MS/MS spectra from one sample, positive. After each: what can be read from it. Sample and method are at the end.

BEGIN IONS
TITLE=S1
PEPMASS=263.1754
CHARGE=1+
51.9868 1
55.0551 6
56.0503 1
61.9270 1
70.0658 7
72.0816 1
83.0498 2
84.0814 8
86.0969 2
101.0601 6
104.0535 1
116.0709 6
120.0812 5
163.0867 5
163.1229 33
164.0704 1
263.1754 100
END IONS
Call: Composition C15H23N2O2+; not identified further. (p = 0.96). Elutes at 2.4 min.
Candidates, with the chance of each: CN1CCCC1c1ccc[n+](CCCCC(=O)O)c1 as [M]+ (in silico) 10%; 5-hydroxy-1-(4-phenylpiperazin-1-yl)pentan-1-one, O=C(CCCCO)N1CCN(c2ccccc2)CC1 as [M+H]+ 5%; O=C(CCCCO)N1CCCCC1c1cccnc1 as [M+H]+ (in silico) 3%; not listed 82%
Peak formulas, by exact mass: 55.0551 C4H7+; 70.0658 C4H8N+; 83.0498 C5H7O+; 84.0814 C5H10N+; 86.0969 C5H12N+; 101.0601 C5H9O2+; 116.0709 C5H10NO2+; 120.0812 C8H10N+; 163.0867 C9H11N2O+; 163.1229 C10H15N2+; 164.0704 C9H10NO2+; 263.1754 C15H23N2O2+ precursor

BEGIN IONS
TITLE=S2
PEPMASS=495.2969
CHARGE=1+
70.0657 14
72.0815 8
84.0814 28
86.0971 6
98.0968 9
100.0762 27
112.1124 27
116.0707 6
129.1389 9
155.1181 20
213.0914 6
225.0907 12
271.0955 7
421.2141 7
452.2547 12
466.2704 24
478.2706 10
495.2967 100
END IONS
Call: C28H39N4O4+; most likely C28H38N4O4 as [M+H]+. No structure assigned. Likely class: Macrolactams. (p = 0.95). Elutes at 2.5 min.
Candidates for C28H38N4O4 [M+H]+, with the chance of each: O=C1CC2NCCCNCCCCN(CCCN1)C(=O)CCc1ccc(O)c(c1)Oc1ccc2cc1 (in silico) 17%; O=C1CC2NCCCNCCCCN(CCCN1)C(=O)C(Cc1ccc(O)cc1)c1cc2ccc1O (in silico) 3%; not listed 80%
Peak formulas, by exact mass: 70.0657 C4H8N+; 72.0815 C4H10N+; 84.0814 C5H10N+; 86.0971 C5H12N+; 98.0968 C6H12N+; 100.0762 C5H10NO+; 112.1124 C7H14N+; 116.0707 C5H10NO2+; 129.1389 C7H17N2+; 155.1181 C8H15N2O+; 213.0914 C14H13O2+; 225.0907 C15H13O2+; 271.0955 C14H13N3O3+•; 421.2141 C25H29N2O4+; 452.2547 C26H34N3O4+; 466.2704 C27H36N3O4+; 478.2706 C28H36N3O4+; 495.2967 C28H39N4O4+ precursor

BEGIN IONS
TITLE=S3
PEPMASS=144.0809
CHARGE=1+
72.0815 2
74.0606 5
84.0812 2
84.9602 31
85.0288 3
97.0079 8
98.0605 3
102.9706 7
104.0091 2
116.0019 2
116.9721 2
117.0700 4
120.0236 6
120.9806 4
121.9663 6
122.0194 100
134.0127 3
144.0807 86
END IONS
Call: No annotation. Elutes at 2.5 min.

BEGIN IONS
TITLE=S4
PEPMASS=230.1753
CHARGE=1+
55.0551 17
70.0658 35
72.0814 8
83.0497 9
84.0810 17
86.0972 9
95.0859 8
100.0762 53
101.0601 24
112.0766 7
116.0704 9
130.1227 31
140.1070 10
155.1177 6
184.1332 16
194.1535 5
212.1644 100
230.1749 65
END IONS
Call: Composition C12H24NO3+; not identified further. (p = 1.00). Elutes at 2.5 min.
Peak formulas, by exact mass: 55.0551 C4H7+; 70.0658 C4H8N+; 72.0814 C4H10N+; 83.0497 C5H7O+; 84.0810 C5H10N+; 86.0972 C5H12N+; 95.0859 C7H11+; 100.0762 C5H10NO+; 101.0601 C5H9O2+; 112.0766 C6H10NO+; 116.0704 C5H10NO2+; 130.1227 C7H16NO+; 140.1070 C8H14NO+; 184.1332 C10H18NO2+; 194.1535 C12H20NO+; 212.1644 C12H22NO2+; 230.1749 C12H24NO3+ precursor

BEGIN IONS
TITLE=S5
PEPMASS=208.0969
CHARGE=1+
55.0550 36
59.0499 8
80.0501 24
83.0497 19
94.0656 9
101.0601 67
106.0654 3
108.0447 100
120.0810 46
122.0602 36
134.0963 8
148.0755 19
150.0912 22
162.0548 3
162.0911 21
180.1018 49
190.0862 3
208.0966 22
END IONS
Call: Composition C11H14NO3+; not identified further. (p = 0.99). Elutes at 2.5 min.
Candidates, with the chance of each: 5-[2-formyl-5-(hydroxymethyl)pyrrol-1-yl]pentanoic acid, O=Cc1ccc(CO)n1CCCCC(=O)O as [M+H-H2O]+ (in silico) 6%; CC(C)C1C(=O)OCc2ccc(C=O)n21 as [M+H]+ 6%; CC(CC(=O)O)Cn1c(C=O)ccc1CO as [M+H-H2O]+ (in silico) 3%; not listed 85%
Peak formulas, by exact mass: 55.0550 C4H7+; 59.0499 C3H7O+; 80.0501 C5H6N+; 83.0497 C5H7O+; 94.0656 C6H8N+; 101.0601 C5H9O2+; 108.0447 C6H6NO+; 120.0810 C8H10N+; 122.0602 C7H8NO+; 134.0963 C9H12N+; 148.0755 C9H10NO+; 150.0912 C9H12NO+; 162.0911 C10H12NO+; 180.1018 C10H14NO2+; 208.0966 C11H14NO3+ precursor

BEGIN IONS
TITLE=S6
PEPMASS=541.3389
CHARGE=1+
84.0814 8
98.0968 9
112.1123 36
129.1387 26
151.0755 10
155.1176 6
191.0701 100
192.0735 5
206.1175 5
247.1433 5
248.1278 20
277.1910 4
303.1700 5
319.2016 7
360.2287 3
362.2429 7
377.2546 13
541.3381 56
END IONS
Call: C30H45N4O5+; most likely C30H44N4O5 as [M+H]+. No structure assigned. (p = 0.90). Elutes at 2.5 min.
Peak formulas, by exact mass: 84.0814 C5H10N+; 98.0968 C6H12N+; 112.1123 C7H14N+; 129.1387 C7H17N2+; 151.0755 C9H11O2+; 155.1176 C8H15N2O+; 191.0701 C11H11O3+; 206.1175 C12H16NO2+; 248.1278 C14H18NO3+; 303.1700 C17H23N2O3+; 319.2016 C18H27N2O3+; 362.2429 C20H32N3O3+; 377.2546 C20H33N4O3+; 541.3381 C30H45N4O5+ precursor

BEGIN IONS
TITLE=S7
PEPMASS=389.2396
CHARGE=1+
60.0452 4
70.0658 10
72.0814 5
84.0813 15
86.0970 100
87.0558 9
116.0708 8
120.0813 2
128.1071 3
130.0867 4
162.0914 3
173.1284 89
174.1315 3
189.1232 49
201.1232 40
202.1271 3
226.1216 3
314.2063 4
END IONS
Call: C17H33N4O6+; most likely C17H32N4O6 as [M+H]+. No structure assigned. Likely class: Polypeptides. (p = 0.97). Elutes at 2.6 min.
Candidates for C17H32N4O6 [M+H]+, with the chance of each: CC(C)CC(NC(=O)C(N)CO)C(=O)NC(CC(C)C)C(=O)NCC(=O)O (in silico) 12%; CCC(C)C(NC(=O)C(N)CO)C(=O)NC(CC(C)C)C(=O)NCC(=O)O (in silico) 3%; not listed 85%
Peak formulas, by exact mass: 60.0452 C2H6NO+; 70.0658 C4H8N+; 72.0814 C4H10N+; 84.0813 C5H10N+; 86.0970 C5H12N+; 87.0558 C3H7N2O+; 116.0708 C5H10NO2+; 130.0867 C6H12NO2+; 173.1284 C8H17N2O2+; 189.1232 C8H17N2O3+; 201.1232 C9H17N2O3+

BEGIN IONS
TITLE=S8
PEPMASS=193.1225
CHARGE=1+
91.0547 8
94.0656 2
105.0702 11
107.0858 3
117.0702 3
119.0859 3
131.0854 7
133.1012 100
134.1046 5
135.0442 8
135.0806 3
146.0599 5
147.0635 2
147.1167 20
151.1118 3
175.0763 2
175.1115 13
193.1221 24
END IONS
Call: Composition C12H17O2+; not identified further. (p = 1.00). Elutes at 2.6 min.
Candidates for C12H16O2 [M+H]+, with the chance of each: CC(=O)OC1CC2CC1C1CC=CC21 18%; C=C(C)C1C=CC2(C)OC(=O)CC2C1 6%; not listed 76%
Peak formulas, by exact mass: 91.0547 C7H7+; 105.0702 C8H9+; 131.0854 C10H11+; 133.1012 C10H13+; 135.0442 C8H7O2+; 147.1167 C11H15+; 175.1115 C12H15O+; 193.1221 C12H17O2+ precursor

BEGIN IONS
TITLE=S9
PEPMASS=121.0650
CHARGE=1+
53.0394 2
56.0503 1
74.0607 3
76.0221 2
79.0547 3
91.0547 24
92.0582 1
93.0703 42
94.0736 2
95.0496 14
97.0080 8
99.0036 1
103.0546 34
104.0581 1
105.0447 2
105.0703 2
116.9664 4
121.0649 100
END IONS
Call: Composition C8H9O+; not identified further. (p = 1.00). Elutes at 2.6 min.
Peak formulas, by exact mass: 53.0394 C4H5+; 79.0547 C6H7+; 91.0547 C7H7+; 93.0703 C7H9+; 95.0496 C6H7O+; 103.0546 C8H7+; 121.0649 C8H9O+ precursor

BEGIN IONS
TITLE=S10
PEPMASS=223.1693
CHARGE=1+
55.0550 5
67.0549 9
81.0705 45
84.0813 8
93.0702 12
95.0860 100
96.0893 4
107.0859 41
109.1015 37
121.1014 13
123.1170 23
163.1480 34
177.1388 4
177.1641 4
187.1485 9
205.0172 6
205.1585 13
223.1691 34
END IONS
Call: Composition C14H23O2+; not identified further. (p = 1.00). Elutes at 2.6 min.
Peak formulas, by exact mass: 55.0550 C4H7+; 67.0549 C5H7+; 81.0705 C6H9+; 93.0702 C7H9+; 95.0860 C7H11+; 107.0859 C8H11+; 109.1015 C8H13+; 121.1014 C9H13+; 123.1170 C9H15+; 163.1480 C12H19+; 177.1641 C13H21+; 187.1485 C14H19+; 205.1585 C14H21O+; 223.1691 C14H23O2+ precursor

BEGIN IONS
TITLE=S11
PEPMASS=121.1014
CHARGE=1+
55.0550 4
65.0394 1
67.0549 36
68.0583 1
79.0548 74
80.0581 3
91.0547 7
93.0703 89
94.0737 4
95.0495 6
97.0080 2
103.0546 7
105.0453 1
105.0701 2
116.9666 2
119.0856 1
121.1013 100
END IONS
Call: Composition C9H13+; not identified further. (p = 1.00). Elutes at 2.6 min.
Peak formulas, by exact mass: 67.0549 C5H7+; 79.0548 C6H7+; 91.0547 C7H7+; 93.0703 C7H9+; 121.1013 C9H13+ precursor

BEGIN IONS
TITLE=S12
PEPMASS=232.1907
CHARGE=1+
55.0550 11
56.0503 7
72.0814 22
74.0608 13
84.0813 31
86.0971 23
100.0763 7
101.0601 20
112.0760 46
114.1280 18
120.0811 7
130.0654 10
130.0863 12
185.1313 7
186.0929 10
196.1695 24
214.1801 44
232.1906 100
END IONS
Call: C12H26NO3+; most likely C12H25NO3 as [M+H]+. No structure assigned. (p = 0.95). Elutes at 2.7 min.
Peak formulas, by exact mass: 55.0550 C4H7+; 56.0503 C3H6N+; 72.0814 C4H10N+; 74.0608 C3H8NO+; 84.0813 C5H10N+; 86.0971 C5H12N+; 100.0763 C5H10NO+; 101.0601 C5H9O2+; 112.0760 C6H10NO+; 114.1280 C7H16N+; 120.0811 C8H10N+; 130.0863 C6H12NO2+; 196.1695 C12H22NO+; 214.1801 C12H24NO2+; 232.1906 C12H26NO3+ precursor

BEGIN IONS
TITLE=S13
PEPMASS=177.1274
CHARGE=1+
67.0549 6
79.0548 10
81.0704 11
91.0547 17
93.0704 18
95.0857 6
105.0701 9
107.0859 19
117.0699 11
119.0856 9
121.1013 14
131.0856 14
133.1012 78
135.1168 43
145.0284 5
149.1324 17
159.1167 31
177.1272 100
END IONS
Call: Composition C12H17O+; not identified further. (p = 1.00). Elutes at 2.7 min.
Peak formulas, by exact mass: 67.0549 C5H7+; 79.0548 C6H7+; 81.0704 C6H9+; 91.0547 C7H7+; 93.0704 C7H9+; 95.0857 C7H11+; 105.0701 C8H9+; 107.0859 C8H11+; 117.0699 C9H9+; 119.0856 C9H11+; 121.1013 C9H13+; 131.0856 C10H11+; 133.1012 C10H13+; 135.1168 C10H15+; 149.1324 C11H17+; 159.1167 C12H15+; 177.1272 C12H17O+ precursor

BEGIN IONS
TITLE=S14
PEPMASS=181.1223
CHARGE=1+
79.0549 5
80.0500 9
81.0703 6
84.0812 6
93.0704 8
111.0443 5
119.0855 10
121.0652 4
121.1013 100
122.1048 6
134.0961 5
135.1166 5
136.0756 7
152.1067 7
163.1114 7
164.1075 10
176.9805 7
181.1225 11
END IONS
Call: Composition C11H17O2+; not identified further. (p = 1.00). Elutes at 2.7 min.
Candidates for C11H16O2 [M+H]+, with the chance of each: Dihydroactinidiolide, CC1(C)CCCC2(C)OC(=O)C=C12 26%; methyl 2-(6,6-dimethylcyclohexa-1,3-dien-1-yl)acetate, COC(=O)CC1=CC=CCC1(C)C 9%; 3-(4,4-dimethylcyclohexa-1,5-dien-1-yl)propanoic acid, CC1(C)C=CC(CCC(=O)O)=CC1 4%; not listed 61%
Peak formulas, by exact mass: 79.0549 C6H7+; 81.0703 C6H9+; 93.0704 C7H9+; 111.0443 C6H7O2+; 119.0855 C9H11+; 121.0652 C8H9O+; 121.1013 C9H13+; 135.1166 C10H15+; 163.1114 C11H15O+; 181.1225 C11H17O2+ precursor

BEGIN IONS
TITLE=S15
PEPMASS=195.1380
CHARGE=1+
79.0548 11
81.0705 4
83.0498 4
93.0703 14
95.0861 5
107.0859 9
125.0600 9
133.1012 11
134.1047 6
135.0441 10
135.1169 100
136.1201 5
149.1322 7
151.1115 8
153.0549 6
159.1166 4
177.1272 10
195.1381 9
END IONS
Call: Composition C12H19O2+; not identified further. (p = 1.00). Elutes at 2.7 min.
Peak formulas, by exact mass: 79.0548 C6H7+; 93.0703 C7H9+; 95.0861 C7H11+; 107.0859 C8H11+; 125.0600 C7H9O2+; 133.1012 C10H13+; 135.1169 C10H15+; 149.1322 C11H17+; 151.1115 C10H15O+; 177.1272 C12H17O+; 195.1381 C12H19O2+ precursor

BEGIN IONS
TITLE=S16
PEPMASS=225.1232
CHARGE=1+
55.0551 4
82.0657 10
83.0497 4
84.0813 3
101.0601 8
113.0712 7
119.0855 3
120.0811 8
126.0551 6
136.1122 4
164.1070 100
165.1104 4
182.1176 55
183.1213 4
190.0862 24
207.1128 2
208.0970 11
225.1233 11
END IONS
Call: C11H17N2O3+; most likely C11H16N2O3 as [M+H]+. No structure assigned. (p = 0.86). Elutes at 2.7 min.
Peak formulas, by exact mass: 82.0657 C5H8N+; 83.0497 C5H7O+; 101.0601 C5H9O2+; 113.0712 C5H9N2O+; 120.0811 C8H10N+; 126.0551 C6H8NO2+; 136.1122 C9H14N+; 164.1070 C10H14NO+; 182.1176 C10H16NO2+; 190.0862 C11H12NO2+; 208.0970 C11H14NO3+; 225.1233 C11H17N2O3+ precursor

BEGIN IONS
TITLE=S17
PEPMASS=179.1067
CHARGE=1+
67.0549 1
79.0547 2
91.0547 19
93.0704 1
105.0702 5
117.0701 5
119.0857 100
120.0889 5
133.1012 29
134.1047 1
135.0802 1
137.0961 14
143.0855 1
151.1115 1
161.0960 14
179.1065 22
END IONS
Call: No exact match. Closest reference: 3-hydroxy-4,6-nonadienoic acid, CCC=CC=CC(O)CC(=O)O ([M+H-H2O]+ 153.0910), shifted by +26.0157 (+C2H2). Ion formula C11H15O2+. Likely change: C2H2 more (two carbons and a double bond). The link is tentative. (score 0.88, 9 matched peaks). Elutes at 2.7 min.
Peak formulas, by exact mass: 67.0549 C5H7+; 79.0547 C6H7+; 91.0547 C7H7+; 93.0704 C7H9+; 105.0702 C8H9+; 117.0701 C9H9+; 119.0857 C9H11+; 133.1012 C10H13+; 135.0802 C9H11O+; 137.0961 C9H13O+; 143.0855 C11H11+; 161.0960 C11H13O+; 179.1065 C11H15O2+ precursor

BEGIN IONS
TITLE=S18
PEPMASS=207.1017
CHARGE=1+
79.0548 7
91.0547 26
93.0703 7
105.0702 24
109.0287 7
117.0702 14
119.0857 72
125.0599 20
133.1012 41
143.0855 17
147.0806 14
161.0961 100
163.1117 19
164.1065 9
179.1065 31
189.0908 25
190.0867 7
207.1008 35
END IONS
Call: Composition C12H15O3+; not identified further. (p = 1.00). Elutes at 2.7 min.
Peak formulas, by exact mass: 79.0548 C6H7+; 91.0547 C7H7+; 93.0703 C7H9+; 105.0702 C8H9+; 109.0287 C6H5O2+; 117.0702 C9H9+; 119.0857 C9H11+; 125.0599 C7H9O2+; 133.1012 C10H13+; 143.0855 C11H11+; 147.0806 C10H11O+; 161.0961 C11H13O+; 163.1117 C11H15O+; 179.1065 C11H15O2+; 189.0908 C12H13O2+; 207.1008 C12H15O3+ precursor

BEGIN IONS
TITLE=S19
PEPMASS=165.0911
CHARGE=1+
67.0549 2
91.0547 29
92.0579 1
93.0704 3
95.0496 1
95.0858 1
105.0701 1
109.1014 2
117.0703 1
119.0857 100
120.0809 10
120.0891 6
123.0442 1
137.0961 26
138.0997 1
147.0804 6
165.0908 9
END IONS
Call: Formula only (level 4): ion C10H13O2+; adduct uncertain. Elutes at 2.7 min.
Peak formulas, by exact mass: 91.0547 C7H7+; 119.0857 C9H11+; 137.0961 C9H13O+; 147.0804 C10H11O+; 165.0908 C10H13O2+ precursor

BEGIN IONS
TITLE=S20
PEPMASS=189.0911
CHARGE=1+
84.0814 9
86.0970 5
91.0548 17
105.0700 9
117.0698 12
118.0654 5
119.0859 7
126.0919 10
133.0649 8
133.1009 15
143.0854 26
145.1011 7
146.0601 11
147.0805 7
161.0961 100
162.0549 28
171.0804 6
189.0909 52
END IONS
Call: Composition C12H13O2+; not identified further. (p = 0.97). Elutes at 2.7 min.
Peak formulas, by exact mass: 91.0548 C7H7+; 105.0700 C8H9+; 117.0698 C9H9+; 119.0859 C9H11+; 133.0649 C9H9O+; 133.1009 C10H13+; 143.0854 C11H11+; 145.1011 C11H13+; 147.0805 C10H11O+; 161.0961 C11H13O+; 171.0804 C12H11O+; 189.0909 C12H13O2+ precursor

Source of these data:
Source: Rattus norvegicus
Mass spectrometer: Q Exactive
Extract: methanol-water methanol-water (1:1)
Material: feces
Latitude and longitude as deposited: 42.06 N, 87.67 W
Method: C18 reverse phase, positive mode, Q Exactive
Treatment: control diet
Time: time point 1
Strain: Sprague Dawley
Title: ONR Primary - Stool and Plasma
Repository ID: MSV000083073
